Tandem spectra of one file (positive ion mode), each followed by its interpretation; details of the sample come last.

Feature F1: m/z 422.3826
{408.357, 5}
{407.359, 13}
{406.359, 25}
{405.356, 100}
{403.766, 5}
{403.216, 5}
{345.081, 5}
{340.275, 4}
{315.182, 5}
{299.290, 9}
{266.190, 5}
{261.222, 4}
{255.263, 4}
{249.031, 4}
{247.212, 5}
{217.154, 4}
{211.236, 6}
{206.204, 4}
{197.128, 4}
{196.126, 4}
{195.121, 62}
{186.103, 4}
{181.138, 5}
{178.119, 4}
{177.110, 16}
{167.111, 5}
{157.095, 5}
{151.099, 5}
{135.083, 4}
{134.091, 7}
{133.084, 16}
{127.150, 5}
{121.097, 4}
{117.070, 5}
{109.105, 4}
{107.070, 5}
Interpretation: C23H52NO5+; most likely C23H48O5 as [M+NH4]+. No structure assigned. Class: Organooxygen compounds. Confidence 0.92. tR 7.7 min.
Possible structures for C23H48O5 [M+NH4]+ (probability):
  0.46 2-[2-[2-(2-pentadecoxyethoxy)ethoxy]ethoxy]ethanol, CCCCCCCCCCCCCCCOCCOCCOCCOCCO
  0.03 CC(C)CCCC(C)CCCC(C)CCOCCOCCOCCOCCO
  0.51 not listed
Fragment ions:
  m/z 405.356 C23H49O5+ (NH3 lost)
  m/z 195.121 C8H19O5+
  m/z 117.070 C9H9+
  m/z 107.070 C4H11O3+

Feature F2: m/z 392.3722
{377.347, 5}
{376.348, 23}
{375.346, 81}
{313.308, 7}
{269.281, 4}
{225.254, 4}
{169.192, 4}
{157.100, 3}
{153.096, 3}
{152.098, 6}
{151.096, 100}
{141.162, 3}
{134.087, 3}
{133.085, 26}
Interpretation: C22H50NO4+; most likely C22H46O4 as [M+NH4]+. No structure assigned. Confidence 0.96. tR 8.1 min.
Possible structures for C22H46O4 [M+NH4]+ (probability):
  0.29 2-[2-(2-hexadecoxyethoxy)ethoxy]ethanol, CCCCCCCCCCCCCCCCOCCOCCOCCO
  0.12 2-[2-[2-(2-hexyldecoxy)ethoxy]ethoxy]ethanol, CCCCCCCCC(CCCCCC)COCCOCCOCCO
  0.59 not listed
Fragment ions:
  m/z 375.346 C22H47O4+ (NH3 lost)
  m/z 313.308 C20H41O2+ (C2H9NO2 lost)
  m/z 151.096 C6H15O4+

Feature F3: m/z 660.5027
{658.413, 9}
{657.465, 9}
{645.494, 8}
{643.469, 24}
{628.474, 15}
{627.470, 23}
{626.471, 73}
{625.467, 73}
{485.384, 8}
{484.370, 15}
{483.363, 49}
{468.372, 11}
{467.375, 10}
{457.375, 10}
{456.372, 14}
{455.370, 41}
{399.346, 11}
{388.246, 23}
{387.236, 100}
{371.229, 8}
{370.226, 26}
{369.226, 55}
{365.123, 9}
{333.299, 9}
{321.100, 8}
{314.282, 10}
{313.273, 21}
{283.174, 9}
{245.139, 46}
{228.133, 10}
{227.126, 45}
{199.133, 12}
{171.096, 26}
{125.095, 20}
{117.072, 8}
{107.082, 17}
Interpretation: C36H70NO9+; most likely C36H66O9 as [M+NH4]+. No structure assigned. Confidence 0.91. tR 8.3 min.
Fragment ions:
  m/z 643.469 C36H67O9+ (NH3 lost)
  m/z 625.467 C36H65O8+ (H2O + NH3 lost)
  m/z 485.384 C28H53O6+
  m/z 483.363 C28H51O6+
  m/z 467.375 C28H51O5+
  m/z 455.370 C27H51O5+
  m/z 399.346 C24H47O4+
  m/z 387.236 C20H35O7+
  m/z 333.299 C19H41O4+
  m/z 314.282 C22H36N+
  m/z 313.273 C19H37O3+
  m/z 283.174 C12H27O7+
  m/z 245.139 C12H21O5+
  m/z 227.126 C12H19O4+
  m/z 199.133 C11H19O3+
  m/z 125.095 C8H13O+

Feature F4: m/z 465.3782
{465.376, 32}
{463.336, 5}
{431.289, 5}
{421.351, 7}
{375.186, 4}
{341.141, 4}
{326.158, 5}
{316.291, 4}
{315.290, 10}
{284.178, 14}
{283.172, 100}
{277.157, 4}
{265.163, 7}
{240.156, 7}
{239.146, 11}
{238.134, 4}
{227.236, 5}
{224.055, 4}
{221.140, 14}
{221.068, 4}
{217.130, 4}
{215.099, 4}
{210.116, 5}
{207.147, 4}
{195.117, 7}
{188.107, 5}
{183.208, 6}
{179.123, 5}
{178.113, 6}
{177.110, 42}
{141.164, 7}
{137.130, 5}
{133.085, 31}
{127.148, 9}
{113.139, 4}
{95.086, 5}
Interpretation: C25H53O7+; most likely C25H52O7 as [M+H]+. No structure assigned. Class: Organooxygen compounds. Confidence 0.90. tR 6.8 min.
Possible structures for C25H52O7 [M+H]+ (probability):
  0.21 CCCCCCCCCCCCCOCCOCCOCCOCCOCCOCCO
  0.12 CC(C)CCCCCCCCCCOCCOCCOCCOCCOCCOCCO
  0.67 not listed
Fragment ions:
  m/z 465.376 C25H53O7+ (precursor)
  m/z 421.351 C23H49O6+ (C2H4O lost)
  m/z 315.290 C19H39O3+
  m/z 283.172 C12H27O7+
  m/z 265.163 C12H25O6+
  m/z 239.146 C10H23O6+
  m/z 227.236 C15H31O+
  m/z 183.208 C13H27+
  m/z 141.164 C10H21+
  m/z 137.130 C10H17+
  m/z 127.148 C9H19+
  m/z 95.086 C7H11+

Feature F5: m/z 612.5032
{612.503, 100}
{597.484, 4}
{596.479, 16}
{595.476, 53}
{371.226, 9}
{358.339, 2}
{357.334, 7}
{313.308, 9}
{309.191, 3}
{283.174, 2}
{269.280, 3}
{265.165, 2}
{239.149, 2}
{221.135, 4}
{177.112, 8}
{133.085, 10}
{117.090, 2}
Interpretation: Ion formula C32H70NO9+; adduct and structure open. This ion alone may not settle the call. Confidence 0.91. tR 7.9 min.
Fragment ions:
  m/z 612.503 C32H70NO9+ (precursor)
  m/z 595.476 C32H67O9+ (NH3 lost)
  m/z 371.226 C16H35O9+
  m/z 313.308 C20H41O2+
  m/z 269.280 C18H37O+
  m/z 221.135 C10H21O5+

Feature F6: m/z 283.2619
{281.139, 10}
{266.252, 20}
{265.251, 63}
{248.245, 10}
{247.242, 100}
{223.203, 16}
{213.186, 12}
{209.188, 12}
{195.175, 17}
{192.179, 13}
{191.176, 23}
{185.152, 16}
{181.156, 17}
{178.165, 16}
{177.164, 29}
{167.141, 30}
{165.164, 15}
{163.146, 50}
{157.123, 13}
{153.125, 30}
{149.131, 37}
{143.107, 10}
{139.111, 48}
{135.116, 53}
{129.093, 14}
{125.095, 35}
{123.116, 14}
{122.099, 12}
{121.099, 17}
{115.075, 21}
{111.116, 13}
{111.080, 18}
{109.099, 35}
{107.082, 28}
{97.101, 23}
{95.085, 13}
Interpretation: Ion formula C18H35O2+; adduct and structure open. Confidence 1.00. tR 7.8 min.
Fragment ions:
  m/z 265.251 C18H33O+ (H2O lost)
  m/z 247.242 C18H31+ (2 H2O lost)
  m/z 223.203 C15H27O+ (C3H8O lost)
  m/z 213.186 C13H25O2+ (C5H10 lost)
  m/z 209.188 C14H25O+ (C4H10O lost)
  m/z 195.175 C13H23O+ (C5H12O lost)
  m/z 185.152 C11H21O2+ (C7H14 lost)
  m/z 181.156 C12H21O+
  m/z 167.141 C11H19O+
  m/z 165.164 C12H21+
  m/z 157.123 C9H17O2+
  m/z 153.125 C10H17O+
  m/z 149.131 C11H17+
  m/z 143.107 C8H15O2+
  m/z 139.111 C9H15O+
  m/z 135.116 C10H15+
  m/z 125.095 C8H13O+
  m/z 123.116 C9H15+
  m/z 121.099 C9H13+
  m/z 115.075 C6H11O2+
  m/z 111.116 C8H15+
  m/z 111.080 C7H11O+
  m/z 109.099 C8H13+
  m/z 97.101 C7H13+
  m/z 95.085 C7H11+

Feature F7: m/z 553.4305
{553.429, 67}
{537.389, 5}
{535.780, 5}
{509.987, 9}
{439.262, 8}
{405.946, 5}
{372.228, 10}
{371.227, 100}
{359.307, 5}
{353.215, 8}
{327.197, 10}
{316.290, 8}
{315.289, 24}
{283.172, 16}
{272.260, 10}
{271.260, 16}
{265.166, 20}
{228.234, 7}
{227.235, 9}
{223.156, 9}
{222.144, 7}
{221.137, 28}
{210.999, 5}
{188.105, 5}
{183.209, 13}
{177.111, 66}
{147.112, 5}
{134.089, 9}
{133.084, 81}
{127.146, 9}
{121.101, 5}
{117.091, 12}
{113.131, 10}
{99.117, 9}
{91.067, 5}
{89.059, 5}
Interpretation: C29H61O9+; most likely C29H60O9 as [M+H]+. No structure assigned. Class: Organooxygen compounds. Confidence 0.93. tR 6.7 min.
Possible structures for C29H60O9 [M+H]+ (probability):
  0.36 CCCCCCCCCCCCCOCCOCCOCCOCCOCCOCCOCCOCCO
  0.05 CC(C)CCCCCCCCCCOCCOCCOCCOCCOCCOCCOCCOCCO
  0.59 not listed
Fragment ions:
  m/z 553.429 C29H61O9+ (precursor)
  m/z 371.227 C16H35O9+
  m/z 353.215 C16H33O8+
  m/z 327.197 C14H31O8+
  m/z 315.289 C19H39O3+
  m/z 283.172 C12H27O7+
  m/z 271.260 C17H35O2+
  m/z 265.166 C12H25O6+
  m/z 227.235 C15H31O+
  m/z 221.137 C10H21O5+
  m/z 183.209 C13H27+
  m/z 177.111 C8H17O4+
  m/z 133.084 C6H13O3+
  m/z 127.146 C9H19+
  m/z 121.101 C9H13+
  m/z 117.091 C6H13O2+
  m/z 113.131 C8H17+
  m/z 99.117 C7H15+
  m/z 89.059 C4H9O2+

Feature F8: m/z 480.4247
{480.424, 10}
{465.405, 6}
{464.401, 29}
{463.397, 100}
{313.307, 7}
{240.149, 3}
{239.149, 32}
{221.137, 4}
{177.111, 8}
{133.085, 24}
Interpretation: C26H58NO6+; most likely C26H54O6 as [M+NH4]+. No structure assigned. Class: Organooxygen compounds. Confidence 0.97. tR 8.0 min.
Possible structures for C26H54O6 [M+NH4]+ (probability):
  0.46 2-[2-[2-[2-(2-hexadecoxyethoxy)ethoxy]ethoxy]ethoxy]ethanol, CCCCCCCCCCCCCCCCOCCOCCOCCOCCOCCO
  0.54 not listed
Fragment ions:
  m/z 480.424 C26H58NO6+ (precursor)
  m/z 463.397 C26H55O6+ (NH3 lost)
  m/z 239.149 C10H23O6+

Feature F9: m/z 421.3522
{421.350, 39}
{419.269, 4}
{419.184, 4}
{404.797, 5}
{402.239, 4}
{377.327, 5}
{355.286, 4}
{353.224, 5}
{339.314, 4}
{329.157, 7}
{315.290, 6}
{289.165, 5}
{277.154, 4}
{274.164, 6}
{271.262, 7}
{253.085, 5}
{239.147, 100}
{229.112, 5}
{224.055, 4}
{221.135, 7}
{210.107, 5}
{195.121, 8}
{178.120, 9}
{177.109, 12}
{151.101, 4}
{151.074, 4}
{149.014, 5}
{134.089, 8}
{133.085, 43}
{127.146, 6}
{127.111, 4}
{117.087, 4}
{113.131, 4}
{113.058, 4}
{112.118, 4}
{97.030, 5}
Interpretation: C23H49O6+; most likely C23H48O6 as [M+H]+. No structure assigned. Confidence 0.91. tR 6.8 min.
Possible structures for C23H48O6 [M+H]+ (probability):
  0.15 2-[2-[2-[2-(2-tridecoxyethoxy)ethoxy]ethoxy]ethoxy]ethanol, CCCCCCCCCCCCCOCCOCCOCCOCCOCCO
  0.04 CC(C)CCCCCCCCCCOCCOCCOCCOCCOCCO
  0.81 not listed
Fragment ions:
  m/z 421.350 C23H49O6+ (precursor)
  m/z 377.327 C21H45O5+ (C2H4O lost)
  m/z 315.290 C19H39O3+
  m/z 271.262 C17H35O2+
  m/z 239.147 C10H23O6+
  m/z 221.135 C10H21O5+
  m/z 195.121 C8H19O5+
  m/z 127.146 C9H19+
  m/z 127.111 C8H15O+
  m/z 113.131 C8H17+
  m/z 97.030 C5H5O2+

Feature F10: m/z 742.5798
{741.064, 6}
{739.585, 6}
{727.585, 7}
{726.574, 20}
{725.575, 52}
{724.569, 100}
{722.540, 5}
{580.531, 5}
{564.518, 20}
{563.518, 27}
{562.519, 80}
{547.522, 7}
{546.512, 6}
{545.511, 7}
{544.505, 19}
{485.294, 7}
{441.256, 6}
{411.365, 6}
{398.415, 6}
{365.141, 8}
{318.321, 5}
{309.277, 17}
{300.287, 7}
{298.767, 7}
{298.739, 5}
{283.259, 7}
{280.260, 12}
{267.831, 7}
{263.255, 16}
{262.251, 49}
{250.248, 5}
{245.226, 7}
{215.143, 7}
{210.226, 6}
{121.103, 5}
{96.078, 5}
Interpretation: C42H80NO9+; most likely C42H79NO9 as [M+H]+. No structure assigned. Class: Sphingolipids. Confidence 0.95. tR 9.2 min.
Fragment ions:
  m/z 724.569 C42H78NO8+ (H2O lost)
  m/z 580.531 C36H70NO4+
  m/z 563.518 C40H67O+
  m/z 562.519 C36H68NO3+
  m/z 547.522 C40H67+
  m/z 544.505 C36H66NO2+
  m/z 309.277 C20H37O2+
  m/z 300.287 C18H38NO2+
  m/z 283.259 C18H35O2+
  m/z 280.260 C18H34NO+
  m/z 262.251 C18H32N+
  m/z 245.226 C18H29+
  m/z 215.143 C15H19O+

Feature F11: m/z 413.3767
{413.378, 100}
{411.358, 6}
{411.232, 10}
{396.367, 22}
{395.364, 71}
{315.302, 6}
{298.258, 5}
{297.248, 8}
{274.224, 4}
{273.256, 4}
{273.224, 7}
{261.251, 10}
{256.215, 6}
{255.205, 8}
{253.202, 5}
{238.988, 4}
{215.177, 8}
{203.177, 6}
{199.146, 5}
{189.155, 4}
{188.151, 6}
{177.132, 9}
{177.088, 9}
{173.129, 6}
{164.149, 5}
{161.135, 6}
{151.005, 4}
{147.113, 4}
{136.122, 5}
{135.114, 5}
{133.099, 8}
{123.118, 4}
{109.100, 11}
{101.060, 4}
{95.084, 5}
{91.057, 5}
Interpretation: Ion formula C29H49O+; adduct and structure open. Class: Steroids and steroid derivatives. Confidence 0.97. tR 6.9 min.
Possible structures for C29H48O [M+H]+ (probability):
  0.25 24-Methylenelophenol, C=C(CCC(C)C1CCC2C3=CCC4C(C)C(O)CCC4(C)C3CCC21C)C(C)C
  0.13 4,4-dimethyl-8,14-cholestadien-3beta-ol, CC(C)CCCC(C)C1CC=C2C3=C(CCC21C)C1(C)CCC(O)C(C)(C)C1CC3
  0.06 CC(C)=CCCC(C)C1CCC2(C)C3=C(CCC12C)C1CCC(O)C(C)(C)C1CC3
  0.56 not listed
Fragment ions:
  m/z 413.378 C29H49O+ (precursor)
  m/z 395.364 C29H47+ (H2O lost)
  m/z 315.302 C23H39+ (C6H10O lost)
  m/z 273.256 C20H33+
  m/z 215.177 C16H23+
  m/z 203.177 C15H23+
  m/z 199.146 C15H19+
  m/z 133.099 C10H13+
  m/z 123.118 C9H15+
  m/z 109.100 C8H13+
  m/z 95.084 C7H11+

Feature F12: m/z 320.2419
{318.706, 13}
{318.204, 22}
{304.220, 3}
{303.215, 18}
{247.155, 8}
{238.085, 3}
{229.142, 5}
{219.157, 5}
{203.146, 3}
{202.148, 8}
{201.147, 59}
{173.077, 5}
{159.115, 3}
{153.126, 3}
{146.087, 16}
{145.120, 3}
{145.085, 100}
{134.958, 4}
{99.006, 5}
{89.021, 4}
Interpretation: C16H34NO5+; most likely C16H30O5 as [M+NH4]+. No structure assigned. Confidence 0.93. tR 6.7 min.
Fragment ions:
  m/z 303.215 C16H31O5+ (NH3 lost)
  m/z 247.155 C12H23O5+ (C4H11N lost)
  m/z 219.157 C11H23O4+
  m/z 201.147 C11H21O3+
  m/z 145.085 C7H13O3+
  m/z 99.006 C4H3O3+

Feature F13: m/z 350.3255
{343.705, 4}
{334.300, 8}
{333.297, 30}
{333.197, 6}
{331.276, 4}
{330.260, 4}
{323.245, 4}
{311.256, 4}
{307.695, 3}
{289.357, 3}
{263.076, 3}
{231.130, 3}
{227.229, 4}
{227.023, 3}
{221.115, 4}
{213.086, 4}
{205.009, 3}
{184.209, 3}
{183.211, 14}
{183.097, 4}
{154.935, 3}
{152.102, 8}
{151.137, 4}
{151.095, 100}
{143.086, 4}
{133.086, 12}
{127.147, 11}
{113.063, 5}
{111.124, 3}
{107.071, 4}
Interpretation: C19H44NO4+; most likely C19H40O4 as [M+NH4]+. No structure assigned. Confidence 0.94. tR 6.8 min.
Possible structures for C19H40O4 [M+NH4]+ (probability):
  0.10 2-[2-(2-tridecoxyethoxy)ethoxy]ethanol, CCCCCCCCCCCCCOCCOCCOCCO
  0.04 2-[2-[2-(11-methyldodecoxy)ethoxy]ethoxy]ethanol, CC(C)CCCCCCCCCCOCCOCCOCCO
  0.86 not listed
Fragment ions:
  m/z 333.297 C19H41O4+ (NH3 lost)
  m/z 183.211 C13H27+
  m/z 151.095 C6H15O4+
  m/z 127.147 C9H19+
  m/z 107.071 C4H11O3+

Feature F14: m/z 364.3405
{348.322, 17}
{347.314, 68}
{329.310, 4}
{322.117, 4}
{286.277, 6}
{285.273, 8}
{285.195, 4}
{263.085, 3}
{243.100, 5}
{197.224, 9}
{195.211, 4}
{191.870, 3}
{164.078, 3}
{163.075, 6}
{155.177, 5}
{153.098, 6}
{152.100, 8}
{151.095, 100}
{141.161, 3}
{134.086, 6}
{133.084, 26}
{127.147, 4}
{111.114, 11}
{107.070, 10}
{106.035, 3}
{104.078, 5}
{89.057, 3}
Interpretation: C20H46NO4+; most likely C20H42O4 as [M+NH4]+. No structure assigned. Class: Organooxygen compounds. Confidence 0.94. tR 7.4 min.
Possible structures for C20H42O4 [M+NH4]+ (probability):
  0.47 2-[2-(2-tetradecoxyethoxy)ethoxy]ethanol, CCCCCCCCCCCCCCOCCOCCOCCO
  0.53 not listed
Fragment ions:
  m/z 347.314 C20H43O4+ (NH3 lost)
  m/z 197.224 C14H29+
  m/z 155.177 C11H23+
  m/z 151.095 C6H15O4+
  m/z 127.147 C9H19+
  m/z 107.070 C4H11O3+

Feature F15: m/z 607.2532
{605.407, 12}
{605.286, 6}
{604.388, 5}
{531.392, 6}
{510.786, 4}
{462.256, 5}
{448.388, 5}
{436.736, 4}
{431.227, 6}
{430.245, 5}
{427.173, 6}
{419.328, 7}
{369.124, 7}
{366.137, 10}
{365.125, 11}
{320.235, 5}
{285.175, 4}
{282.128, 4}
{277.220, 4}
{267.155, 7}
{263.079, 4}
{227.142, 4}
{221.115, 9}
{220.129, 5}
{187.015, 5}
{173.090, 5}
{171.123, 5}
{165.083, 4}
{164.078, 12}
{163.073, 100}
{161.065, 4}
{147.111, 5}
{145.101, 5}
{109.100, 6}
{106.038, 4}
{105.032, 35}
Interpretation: Ion formula C34H39O10+; adduct and structure open. This ion alone may not settle the call. Confidence 0.94. tR 7.0 min.
Fragment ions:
  m/z 427.173 C24H27O7+
  m/z 365.125 C18H21O8+
  m/z 267.155 C15H23O4+
  m/z 227.142 C16H19O+
  m/z 221.115 C13H17O3+
  m/z 163.073 C10H11O2+
  m/z 145.101 C11H13+
  m/z 109.100 C8H13+
  m/z 105.032 C7H5O+

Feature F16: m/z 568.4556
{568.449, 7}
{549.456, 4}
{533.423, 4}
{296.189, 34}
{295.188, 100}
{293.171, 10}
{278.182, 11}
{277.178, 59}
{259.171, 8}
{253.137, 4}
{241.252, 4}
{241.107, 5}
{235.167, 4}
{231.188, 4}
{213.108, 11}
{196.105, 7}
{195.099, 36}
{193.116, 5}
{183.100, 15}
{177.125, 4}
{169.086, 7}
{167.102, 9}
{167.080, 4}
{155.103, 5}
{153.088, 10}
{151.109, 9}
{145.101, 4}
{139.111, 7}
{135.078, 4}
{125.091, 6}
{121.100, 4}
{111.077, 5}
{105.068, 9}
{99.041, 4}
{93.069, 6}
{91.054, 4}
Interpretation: C33H62NO6+; most likely C33H58O6 as [M+NH4]+. No structure assigned. Confidence 0.92. tR 8.8 min.
Fragment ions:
  m/z 568.449 C33H62NO6+ (precursor)
  m/z 295.188 C17H27O4+
  m/z 293.171 C17H25O4+
  m/z 277.178 C17H25O3+
  m/z 259.171 C17H23O2+
  m/z 241.107 C12H17O5+
  m/z 235.167 C15H23O2+
  m/z 213.108 C11H17O4+
  m/z 195.099 C11H15O3+
  m/z 183.100 C10H15O3+
  m/z 169.086 C9H13O3+
  m/z 153.088 C9H13O2+
  m/z 151.109 C10H15O+
  m/z 139.111 C9H15O+
  m/z 105.068 C8H9+
  m/z 93.069 C7H9+

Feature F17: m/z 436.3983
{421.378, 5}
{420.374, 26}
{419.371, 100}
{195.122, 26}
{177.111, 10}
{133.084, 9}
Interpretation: C24H54NO5+; most likely C24H50O5 as [M+NH4]+. No structure assigned. Class: Organooxygen compounds. Confidence 0.99. tR 8.1 min.
Possible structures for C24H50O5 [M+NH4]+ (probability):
  0.50 2-[2-[2-(2-hexadecoxyethoxy)ethoxy]ethoxy]ethanol, CCCCCCCCCCCCCCCCOCCOCCOCCOCCO
  0.50 not listed
Fragment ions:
  m/z 419.371 C24H51O5+ (NH3 lost)
  m/z 195.122 C8H19O5+

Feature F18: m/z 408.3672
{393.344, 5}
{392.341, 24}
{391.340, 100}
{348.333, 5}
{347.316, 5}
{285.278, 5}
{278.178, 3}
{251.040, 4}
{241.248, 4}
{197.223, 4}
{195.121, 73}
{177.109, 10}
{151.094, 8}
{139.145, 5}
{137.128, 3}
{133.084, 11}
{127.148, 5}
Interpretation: C22H50NO5+; most likely C22H46O5 as [M+NH4]+. No structure assigned. Confidence 0.94. tR 7.4 min.
Possible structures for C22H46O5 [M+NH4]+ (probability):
  0.45 2-[2-[2-(2-tetradecoxyethoxy)ethoxy]ethoxy]ethanol, CCCCCCCCCCCCCCOCCOCCOCCOCCO
  0.03 CCCCCCCCCCC(C)CCOCCOCCOCCOCCO (in silico)
  0.52 not listed
Fragment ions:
  m/z 391.340 C22H47O5+ (NH3 lost)
  m/z 347.316 C20H43O4+ (C2H7NO lost)
  m/z 197.223 C14H29+
  m/z 195.121 C8H19O5+
  m/z 177.109 C8H17O4+
  m/z 127.148 C9H19+

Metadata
Sample origin: Homo sapiens
MS platform: maXis
Run details: material: skin swab
Project: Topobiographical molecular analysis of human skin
